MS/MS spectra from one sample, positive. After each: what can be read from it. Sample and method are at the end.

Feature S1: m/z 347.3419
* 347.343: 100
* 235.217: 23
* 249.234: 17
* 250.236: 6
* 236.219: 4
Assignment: The ion is C23H43N2+. Retention 20.5 min.
Peak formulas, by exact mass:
- 347.343 precursor
- 249.234 C16H29N2+ loss of C7H14
- 235.217 C15H27N2+

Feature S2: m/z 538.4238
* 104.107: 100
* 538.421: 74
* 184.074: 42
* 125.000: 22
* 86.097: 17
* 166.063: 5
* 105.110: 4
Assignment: Tentative: LPC O-20:0 (C28H60NO6P, [M+H]+). Branching and the place of the chain on the backbone are not determined. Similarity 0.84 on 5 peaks. Retention 16.2 min.
Peak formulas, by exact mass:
- 538.421 precursor
- 166.063 C5H13NO3P+
- 125.000 C2H6O4P+
- 104.107 C5H14NO+
- 86.097 C5H12N+

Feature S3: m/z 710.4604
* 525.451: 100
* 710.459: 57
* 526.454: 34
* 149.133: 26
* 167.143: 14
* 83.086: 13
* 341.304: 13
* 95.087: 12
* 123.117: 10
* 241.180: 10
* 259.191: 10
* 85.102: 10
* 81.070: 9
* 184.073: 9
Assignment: The ion is C35H69NO11P+. Retention 16.1 min.
Peak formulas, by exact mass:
- 710.459 precursor
- 525.451 C32H61O5+
- 259.191 C14H27O4+
- 241.180 C14H25O3+
- 167.143 C11H19O+
- 149.133 C11H17+
- 123.117 C9H15+
- 95.087 C7H11+
- 85.102 C6H13+
- 83.086 C6H11+
- 81.070 C6H9+

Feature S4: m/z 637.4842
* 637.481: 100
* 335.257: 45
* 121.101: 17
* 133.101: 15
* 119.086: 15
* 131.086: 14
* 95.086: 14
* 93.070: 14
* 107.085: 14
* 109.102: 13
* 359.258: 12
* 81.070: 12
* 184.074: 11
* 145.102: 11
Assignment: Likely formula C41H64O5 ([M+H]+, ion C41H65O5+). Retention 19.6 min.
Peak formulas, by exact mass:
- 637.481 precursor
- 359.258 C23H35O3+
- 335.257 C21H35O3+
- 145.102 C11H13+
- 133.101 C10H13+
- 131.086 C10H11+
- 121.101 C9H13+
- 119.086 C9H11+
- 109.102 C8H13+
- 107.085 C8H11+
- 95.086 C7H11+
- 93.070 C7H9+
- 81.070 C6H9+

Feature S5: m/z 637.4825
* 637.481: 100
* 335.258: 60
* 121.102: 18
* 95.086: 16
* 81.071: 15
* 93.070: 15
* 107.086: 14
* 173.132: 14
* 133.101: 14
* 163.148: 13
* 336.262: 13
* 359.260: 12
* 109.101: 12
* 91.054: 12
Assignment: Likely formula C41H64O5 ([M+H]+, ion C41H65O5+). Retention 18.5 min.
Peak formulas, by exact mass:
- 637.481 precursor
- 359.260 C23H35O3+
- 335.258 C21H35O3+
- 173.132 C13H17+
- 163.148 C12H19+
- 133.101 C10H13+
- 121.102 C9H13+
- 109.101 C8H13+
- 107.086 C8H11+
- 95.086 C7H11+
- 93.070 C7H9+
- 91.054 C7H7+
- 81.071 C6H9+

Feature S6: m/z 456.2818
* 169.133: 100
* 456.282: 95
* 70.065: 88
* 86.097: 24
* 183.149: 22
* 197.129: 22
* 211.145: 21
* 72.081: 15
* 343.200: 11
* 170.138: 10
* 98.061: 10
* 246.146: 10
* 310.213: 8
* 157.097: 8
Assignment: Likely formula C21H37N5O6 ([M+H]+, ion C21H38N5O6+). Retention 4.7 min.
Peak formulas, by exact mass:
- 456.282 precursor
- 310.213 C16H28N3O3+
- 246.146 C10H20N3O4+
- 211.145 C11H19N2O2+
- 197.129 C10H17N2O2+
- 183.149 C10H19N2O+
- 169.133 C9H17N2O+
- 157.097 C7H13N2O2+
- 98.061 C5H8NO+
- 86.097 C5H12N+
- 72.081 C4H10N+
- 70.065 C4H8N+

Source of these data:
Organism or sample type: Orbicella faveolata
MS platform: impact II
Study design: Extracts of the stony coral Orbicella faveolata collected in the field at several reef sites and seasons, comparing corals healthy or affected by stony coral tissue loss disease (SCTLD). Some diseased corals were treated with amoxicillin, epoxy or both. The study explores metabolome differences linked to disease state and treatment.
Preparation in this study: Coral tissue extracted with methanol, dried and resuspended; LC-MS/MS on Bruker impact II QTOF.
Time: Winter
Health: healthy (SCTLD absent)
Setting: Sand
Material: coral tissue extract
Title: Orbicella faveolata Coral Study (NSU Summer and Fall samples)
